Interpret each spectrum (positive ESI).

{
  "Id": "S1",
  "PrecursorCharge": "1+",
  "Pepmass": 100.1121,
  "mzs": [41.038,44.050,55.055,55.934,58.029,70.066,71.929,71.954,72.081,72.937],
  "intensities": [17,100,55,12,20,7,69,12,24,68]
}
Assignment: Fragment formulas: 72.081 C4H10N+, 70.066 C4H8N+, 55.055 C4H7+, 44.050 C2H6N+, 41.038 C3H5+. Likely formula C6H13N ([M+H]+, ion C6H14N+). Confidence 0.97.
Ranked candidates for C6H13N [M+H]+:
CC1CCCCN1 0.23
4-Methylpiperidine, CC1CCNCC1 0.06
Hexamethyleneimine, C1CCCNCC1 0.05
Cyclohexylamine, NC1CCCCC1 0.05
something else 0.61

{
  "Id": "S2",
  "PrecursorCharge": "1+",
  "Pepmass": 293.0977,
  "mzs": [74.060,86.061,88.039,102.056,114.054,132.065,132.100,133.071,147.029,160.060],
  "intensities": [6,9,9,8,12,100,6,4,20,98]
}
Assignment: Fragment formulas: 160.060 C6H10NO4+, 132.065 C5H10NO3+. [M+H]+ of EDTA (C10H16N2O8); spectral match. O=C(O)CN(CCN(CC(=O)O)CC(=O)O)CC(=O)O. (Organic acids and derivatives / Carboxylic acids and derivatives).

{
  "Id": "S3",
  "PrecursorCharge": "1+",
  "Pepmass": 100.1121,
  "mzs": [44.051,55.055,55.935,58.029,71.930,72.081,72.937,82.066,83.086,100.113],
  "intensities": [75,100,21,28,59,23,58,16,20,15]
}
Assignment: Peaks explained: 72.081 C4H10N+, 55.055 C4H7+, 44.051 C2H6N+. Likely formula C6H13N ([M+H]+, ion C6H14N+). Confidence 0.96.
Ranked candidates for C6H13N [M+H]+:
CC1CCCCN1 0.23
4-Methylpiperidine, CC1CCNCC1 0.06
Hexamethyleneimine, C1CCCNCC1 0.05
Cyclohexylamine, NC1CCCCC1 0.05
something else 0.61

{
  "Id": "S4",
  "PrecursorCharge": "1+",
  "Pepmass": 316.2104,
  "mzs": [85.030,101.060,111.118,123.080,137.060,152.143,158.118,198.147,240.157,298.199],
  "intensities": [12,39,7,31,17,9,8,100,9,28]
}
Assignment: Main product ions: 198.147 C11H20NO2+, 123.080 C8H11O+, 101.060 C5H9O2+. Best ion formula, uncertain: C16H30NO5+. Confidence 0.53.

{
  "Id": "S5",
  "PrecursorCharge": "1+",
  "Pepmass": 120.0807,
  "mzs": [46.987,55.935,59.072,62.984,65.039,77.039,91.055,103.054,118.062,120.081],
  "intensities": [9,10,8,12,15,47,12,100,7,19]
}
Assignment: Fragment formulas: 103.054 C8H7+, 77.039 C6H5+, 65.039 C5H5+. Ion formula C8H10N+; adduct and structure open. Confidence 1.00.

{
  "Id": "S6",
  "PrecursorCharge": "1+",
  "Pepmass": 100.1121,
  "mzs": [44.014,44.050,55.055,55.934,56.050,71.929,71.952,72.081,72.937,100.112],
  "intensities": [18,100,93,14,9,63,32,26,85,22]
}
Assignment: Fragments: 55.055 C4H7+, 44.050 C2H6N+. Likely formula C6H13N ([M+H]+, ion C6H14N+). Confidence 0.95.
Ranked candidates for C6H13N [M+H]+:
CC1CCCCN1 0.23
4-Methylpiperidine, CC1CCNCC1 0.06
Hexamethyleneimine, C1CCCNCC1 0.05
Cyclohexylamine, NC1CCCCC1 0.05
something else 0.61

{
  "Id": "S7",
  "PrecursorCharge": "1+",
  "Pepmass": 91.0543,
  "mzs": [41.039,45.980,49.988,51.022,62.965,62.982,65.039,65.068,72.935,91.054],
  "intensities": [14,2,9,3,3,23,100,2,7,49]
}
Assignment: Assigned ions: 65.039 C5H5+, 41.039 C3H5+. Ion formula C7H7+; adduct and structure open. Confidence 0.99.

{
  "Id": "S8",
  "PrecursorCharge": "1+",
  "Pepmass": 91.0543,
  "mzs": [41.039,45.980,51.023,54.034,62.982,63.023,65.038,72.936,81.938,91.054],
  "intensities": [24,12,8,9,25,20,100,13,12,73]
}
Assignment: Fragments: 65.038 C5H5+, 63.023 C5H3+, 51.023 C4H3+, 41.039 C3H5+. Ion formula C7H7+; adduct and structure open. Confidence 0.99.

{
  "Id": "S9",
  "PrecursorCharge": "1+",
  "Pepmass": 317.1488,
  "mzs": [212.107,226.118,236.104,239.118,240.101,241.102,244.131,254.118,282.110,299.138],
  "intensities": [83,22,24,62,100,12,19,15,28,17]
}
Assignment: Fragments: 299.138 C17H19N2O3+, 254.118 C16H16NO2+, 244.131 C15H18NO2+, 240.101 C15H14NO2+, 239.118 C15H15N2O+, 212.107 C14H14NO+. Best ion formula, uncertain: C17H21N2O4+. Confidence 0.84.

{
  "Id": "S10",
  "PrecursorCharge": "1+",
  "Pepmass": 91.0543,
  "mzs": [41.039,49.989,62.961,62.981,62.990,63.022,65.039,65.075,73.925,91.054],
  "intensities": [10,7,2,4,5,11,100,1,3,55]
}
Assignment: Assigned ions: 65.039 C5H5+, 63.022 C5H3+, 41.039 C3H5+. Ion formula C7H7+; adduct and structure open. Confidence 0.99.

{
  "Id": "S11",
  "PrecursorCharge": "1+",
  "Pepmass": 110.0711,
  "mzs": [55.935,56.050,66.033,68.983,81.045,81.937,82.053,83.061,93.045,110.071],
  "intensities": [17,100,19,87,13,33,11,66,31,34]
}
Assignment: Assigned ions: 93.045 C5H5N2+, 83.061 C4H7N2+, 66.033 C4H4N+, 56.050 C3H6N+. Likely formula C5H7N3 ([M+H]+, ion C5H8N3+). Confidence 0.95.
Ranked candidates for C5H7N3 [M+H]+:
2-(1H-imidazol-5-yl)ethenamine, NC=Cc1cnc[nH]1 0.14
3,4-diaminopyridine, N=c1cc[nH]cc1N 0.05
something else 0.81

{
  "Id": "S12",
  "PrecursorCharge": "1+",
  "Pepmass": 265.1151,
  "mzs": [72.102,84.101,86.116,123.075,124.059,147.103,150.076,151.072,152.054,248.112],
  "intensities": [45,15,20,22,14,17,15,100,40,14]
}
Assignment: Not annotated.

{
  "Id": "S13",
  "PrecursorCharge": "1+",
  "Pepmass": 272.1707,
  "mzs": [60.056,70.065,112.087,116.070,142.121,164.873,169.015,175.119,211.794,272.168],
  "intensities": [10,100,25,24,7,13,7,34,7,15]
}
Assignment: Likely formula C11H21N5O3 ([M+H]+, ion C11H22N5O3+). Class: Carboxylic acids and derivatives. Confidence 0.93.
Ranked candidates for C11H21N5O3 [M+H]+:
NC(N)=NCCCC(N)C(=O)N1CCCC1C(=O)O 0.40
Prolylarginine, N=C(N)NCCCC(NC(=O)C1CCCN1)C(=O)O 0.07
something else 0.53

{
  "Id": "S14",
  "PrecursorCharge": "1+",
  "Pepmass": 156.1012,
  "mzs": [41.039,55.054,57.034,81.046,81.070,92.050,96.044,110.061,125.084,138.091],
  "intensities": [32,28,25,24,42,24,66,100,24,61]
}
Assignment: Peaks explained: 138.091 C8H12NO+, 110.061 C6H8NO+, 96.044 C5H6NO+. Ion formula C8H14NO2+; adduct and structure open. Confidence 0.97.

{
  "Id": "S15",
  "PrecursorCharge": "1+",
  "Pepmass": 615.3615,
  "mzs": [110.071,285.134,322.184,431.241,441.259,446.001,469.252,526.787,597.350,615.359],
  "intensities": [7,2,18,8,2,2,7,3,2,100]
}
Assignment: Fragment formulas: 597.350 C30H45N8O5+, 110.071 C5H8N3+. Likely formula C30H46N8O6 ([M+H]+, ion C30H47N8O6+). Class: Polypeptides. Confidence 0.93.

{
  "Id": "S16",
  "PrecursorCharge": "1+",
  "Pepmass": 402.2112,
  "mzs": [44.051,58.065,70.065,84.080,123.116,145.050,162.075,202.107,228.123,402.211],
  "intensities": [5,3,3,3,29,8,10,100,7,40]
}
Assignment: Fragment formulas: 202.107 C9H16NO4+, 162.075 C6H12NO4+, 145.050 C6H9O4+, 123.116 C9H15+. Likely formula C19H31NO8 ([M+H]+, ion C19H32NO8+). Class: Carboxylic acids and derivatives. Confidence 0.97.
Ranked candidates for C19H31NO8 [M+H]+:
CC1(C)CC(OC(=O)CCC(=O)O)CC(C)(C)N1CCOC(=O)CCC(=O)O (in silico) 0.22
something else 0.78

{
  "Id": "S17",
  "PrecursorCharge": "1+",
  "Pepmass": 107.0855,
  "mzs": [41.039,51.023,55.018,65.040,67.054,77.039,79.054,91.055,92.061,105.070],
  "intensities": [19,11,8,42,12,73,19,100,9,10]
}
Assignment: Fragment formulas: 91.055 C7H7+, 79.054 C6H7+, 77.039 C6H5+, 65.040 C5H5+. Ion formula C8H11+; adduct and structure open. Possibly formed in the source. Confidence 1.00.

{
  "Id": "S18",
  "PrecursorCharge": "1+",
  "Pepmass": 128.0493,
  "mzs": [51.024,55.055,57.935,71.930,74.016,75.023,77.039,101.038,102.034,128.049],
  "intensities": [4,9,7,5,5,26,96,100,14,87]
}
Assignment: Fragment formulas: 102.034 C7H4N+, 101.038 C8H5+, 51.024 C4H3+. Ion formula C9H6N+; adduct and structure open. Confidence 1.00.

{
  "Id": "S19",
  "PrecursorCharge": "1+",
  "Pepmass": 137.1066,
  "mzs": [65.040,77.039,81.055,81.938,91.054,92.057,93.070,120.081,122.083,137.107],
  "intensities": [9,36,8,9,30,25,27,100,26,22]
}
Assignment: Assigned ions: 120.081 C8H10N+, 77.039 C6H5+. Ion formula C8H13N2+; adduct and structure open. Class: Benzene and substituted derivatives. Possibly formed in the source. Confidence 1.00.

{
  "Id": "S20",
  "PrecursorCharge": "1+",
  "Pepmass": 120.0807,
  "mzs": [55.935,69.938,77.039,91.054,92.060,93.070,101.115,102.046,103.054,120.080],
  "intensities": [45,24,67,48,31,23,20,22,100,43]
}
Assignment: Main product ions: 103.054 C8H7+, 77.039 C6H5+. Ion formula C8H10N+; adduct and structure open. Confidence 1.00.

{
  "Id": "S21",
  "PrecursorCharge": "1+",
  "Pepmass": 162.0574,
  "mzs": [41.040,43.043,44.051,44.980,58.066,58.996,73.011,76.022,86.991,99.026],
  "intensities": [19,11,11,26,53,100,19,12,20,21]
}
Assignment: Fragments: 99.026 C5H7S+, 58.996 C2H3S+, 58.066 C3H8N+, 44.980 CHS+. Likely formula C6H11NO2S ([M+H]+, ion C6H12NO2S+). Class: Carboxylic acids and derivatives. Confidence 0.92.
Ranked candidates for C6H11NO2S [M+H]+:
CC1(C)NC(C(=O)O)CS1 0.29
2-ethyl-1,3-thiazolidine-4-carboxylic acid, CCC1NC(C(=O)O)CS1 0.24
6-methylthiomorpholine-3-carboxylic acid, CC1CNC(C(=O)O)CS1 0.04
something else 0.43

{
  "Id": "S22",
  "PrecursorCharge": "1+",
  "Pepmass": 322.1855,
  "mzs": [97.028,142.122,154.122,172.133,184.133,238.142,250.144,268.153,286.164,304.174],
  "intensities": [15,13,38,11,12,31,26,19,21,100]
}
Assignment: Main product ions: 304.174 C14H26NO6+, 238.142 C13H20NO3+, 154.122 C9H16NO+. Likely formula C14H27NO7 ([M+H]+, ion C14H28NO7+). Confidence 0.95.

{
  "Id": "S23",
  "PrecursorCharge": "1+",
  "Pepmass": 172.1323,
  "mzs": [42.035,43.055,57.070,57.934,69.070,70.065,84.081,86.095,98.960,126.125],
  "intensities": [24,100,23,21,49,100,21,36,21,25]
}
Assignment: Fragments: 70.065 C4H8N+, 69.070 C5H9+, 43.055 C3H7+. Likely formula C9H17NO2 ([M+H]+, ion C9H18NO2+). Confidence 0.92.

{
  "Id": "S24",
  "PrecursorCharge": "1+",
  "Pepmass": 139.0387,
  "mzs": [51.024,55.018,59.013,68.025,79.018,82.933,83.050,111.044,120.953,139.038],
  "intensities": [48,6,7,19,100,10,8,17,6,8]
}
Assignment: Fragments: 111.044 C6H7O2+, 83.050 C5H7O+, 79.018 C5H3O+, 51.024 C4H3+. Ion formula C7H7O3+; adduct and structure open. Confidence 1.00.

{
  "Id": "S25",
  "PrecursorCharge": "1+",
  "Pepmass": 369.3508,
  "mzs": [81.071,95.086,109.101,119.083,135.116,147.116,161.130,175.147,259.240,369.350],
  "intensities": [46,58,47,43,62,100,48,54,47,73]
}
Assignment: Peaks explained: 175.147 C13H19+, 147.116 C11H15+, 135.116 C10H15+, 95.086 C7H11+. The ion is best explained as C27H45+.

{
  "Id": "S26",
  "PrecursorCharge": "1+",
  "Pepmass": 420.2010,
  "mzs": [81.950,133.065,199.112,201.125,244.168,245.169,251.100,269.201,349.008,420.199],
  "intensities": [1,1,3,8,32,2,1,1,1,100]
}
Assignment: Unassigned.

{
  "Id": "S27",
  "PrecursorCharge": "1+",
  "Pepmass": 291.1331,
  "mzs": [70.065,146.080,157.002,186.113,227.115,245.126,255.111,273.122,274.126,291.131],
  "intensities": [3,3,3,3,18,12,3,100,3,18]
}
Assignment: Likely formula C15H18N2O4 ([M+H]+, ion C15H19N2O4+). Confidence 0.92.

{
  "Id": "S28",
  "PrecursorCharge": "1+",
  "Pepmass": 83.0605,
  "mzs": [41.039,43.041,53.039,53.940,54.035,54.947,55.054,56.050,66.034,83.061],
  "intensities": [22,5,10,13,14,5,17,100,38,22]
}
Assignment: Fragment formulas: 66.034 C4H4N+, 56.050 C3H6N+. Likely formula C4H6N2 ([M+H]+, ion C4H7N2+). Confidence 0.84.
Ranked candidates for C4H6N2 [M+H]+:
Fomepizole, Cc1cn[nH]c1 0.33
something else 0.67

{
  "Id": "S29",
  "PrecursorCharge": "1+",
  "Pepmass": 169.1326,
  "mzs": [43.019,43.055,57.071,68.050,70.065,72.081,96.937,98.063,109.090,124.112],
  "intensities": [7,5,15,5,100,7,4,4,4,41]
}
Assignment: Fragments: 124.112 C8H14N+, 70.065 C4H8N+. Ion formula C9H17N2O+; adduct and structure open. Confidence 0.99.
Ranked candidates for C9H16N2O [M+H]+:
CC1(C)CNC(=O)C2CCCN21 0.07
CC1(C)CN2CCCC2C(=O)N1 (in silico) 0.07
CC(C)C1NC(=O)C2CCCN21 (in silico) 0.03
something else 0.83

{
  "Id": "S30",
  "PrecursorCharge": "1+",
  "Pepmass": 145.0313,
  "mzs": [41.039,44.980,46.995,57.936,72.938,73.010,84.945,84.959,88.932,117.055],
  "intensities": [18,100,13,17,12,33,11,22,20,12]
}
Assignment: Main product ions: 73.010 C3H5S+, 46.995 CH3S+, 44.980 CHS+, 41.039 C3H5+. Ion formula C6H9O2S+; adduct and structure open. Confidence 0.91.
Ranked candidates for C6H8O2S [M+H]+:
prop-2-enylsulfanyl prop-2-enoate, C=CCSOC(=O)C=C 0.07
3-prop-2-enylsulfanylprop-2-enoic acid, C=CCSC=CC(=O)O 0.05
O=C1CCC(C2CS2)O1 (in silico) 0.04
something else 0.84

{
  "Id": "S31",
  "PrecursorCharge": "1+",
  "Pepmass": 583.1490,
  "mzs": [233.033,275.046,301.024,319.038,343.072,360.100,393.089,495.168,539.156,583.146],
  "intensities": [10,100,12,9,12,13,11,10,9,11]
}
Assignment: Not annotated.

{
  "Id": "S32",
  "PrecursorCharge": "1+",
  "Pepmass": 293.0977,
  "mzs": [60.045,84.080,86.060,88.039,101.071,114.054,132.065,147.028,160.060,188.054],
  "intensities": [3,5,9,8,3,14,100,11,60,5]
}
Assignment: Assigned ions: 160.060 C6H10NO4+, 132.065 C5H10NO3+, 114.054 C5H8NO2+. C10H16N2O8, seen as [M+H]+. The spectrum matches EDTA, O=C(O)CN(CCN(CC(=O)O)CC(=O)O)CC(=O)O (MSI level 2). (Organic acids and derivatives > Carboxylic acids and derivatives).

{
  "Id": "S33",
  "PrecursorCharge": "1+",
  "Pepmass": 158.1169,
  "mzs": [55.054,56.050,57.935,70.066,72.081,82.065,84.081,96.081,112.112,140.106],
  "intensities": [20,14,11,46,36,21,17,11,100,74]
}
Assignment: Fragments: 140.106 C8H14NO+, 112.112 C7H14N+, 72.081 C4H10N+, 70.066 C4H8N+. Likely formula C8H15NO2 ([M+H]+, ion C8H16NO2+). Confidence 0.93.

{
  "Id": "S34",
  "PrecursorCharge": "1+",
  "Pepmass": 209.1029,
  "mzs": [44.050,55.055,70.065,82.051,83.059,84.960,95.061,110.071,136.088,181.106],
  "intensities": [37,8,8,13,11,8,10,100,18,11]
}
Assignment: Peaks explained: 136.088 C7H10N3+, 110.071 C5H8N3+, 44.050 C2H6N+. Ion formula C9H13N4O2+; adduct and structure open. Class: Carboxylic acids and derivatives. Confidence 0.98.

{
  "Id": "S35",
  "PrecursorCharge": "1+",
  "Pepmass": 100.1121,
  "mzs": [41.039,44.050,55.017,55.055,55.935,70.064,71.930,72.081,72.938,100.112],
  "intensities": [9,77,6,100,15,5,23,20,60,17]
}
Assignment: Fragments: 72.081 C4H10N+, 55.055 C4H7+, 44.050 C2H6N+. Likely formula C6H13N ([M+H]+, ion C6H14N+). Confidence 0.96.
Ranked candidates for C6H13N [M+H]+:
CC1CCCCN1 0.23
4-Methylpiperidine, CC1CCNCC1 0.06
Hexamethyleneimine, C1CCCNCC1 0.05
Cyclohexylamine, NC1CCCCC1 0.05
something else 0.61

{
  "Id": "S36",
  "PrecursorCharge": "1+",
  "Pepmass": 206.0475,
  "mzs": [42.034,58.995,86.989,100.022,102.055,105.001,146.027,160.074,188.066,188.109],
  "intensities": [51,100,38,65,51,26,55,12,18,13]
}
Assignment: Fragments: 146.027 C5H8NO2S+, 100.022 C4H6NS+, 58.995 C2H3S+. Likely formula C7H11NO4S ([M+H]+, ion C7H12NO4S+). Class: Carboxylic acids and derivatives. Confidence 0.94.
Ranked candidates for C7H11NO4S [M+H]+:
COC(=O)C1(C)NC(C(=O)O)CS1 (in silico) 0.13
COC(=O)C1CSC(CC(=O)O)N1 0.05
something else 0.82

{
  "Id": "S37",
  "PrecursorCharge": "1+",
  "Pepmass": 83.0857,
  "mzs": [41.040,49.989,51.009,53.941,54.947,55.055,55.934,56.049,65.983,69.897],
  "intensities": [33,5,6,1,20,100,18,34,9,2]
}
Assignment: Fragments: 55.055 C4H7+, 41.040 C3H5+. Ion formula C6H11+; adduct and structure open. Confidence 0.95.
Ranked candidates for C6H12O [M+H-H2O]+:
3-Hexen-1-ol, CCC=CCCO 0.08
1-hexen-3-ol, C=CC(O)CCC 0.06
1-Methylcyclopentanol, CC1(O)CCCC1 0.04
Cyclohexanol, OC1CCCCC1 0.04
3-Methyl-1-penten-3-ol, C=CC(C)(O)CC 0.03
something else 0.75

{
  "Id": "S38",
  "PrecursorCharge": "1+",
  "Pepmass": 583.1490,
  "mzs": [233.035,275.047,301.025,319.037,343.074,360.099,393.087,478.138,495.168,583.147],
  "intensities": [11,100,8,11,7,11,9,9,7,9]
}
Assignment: Not annotated.

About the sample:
Organism: Homo sapiens
Instrument: 6545 Q-TOF LC/MS
Dataset: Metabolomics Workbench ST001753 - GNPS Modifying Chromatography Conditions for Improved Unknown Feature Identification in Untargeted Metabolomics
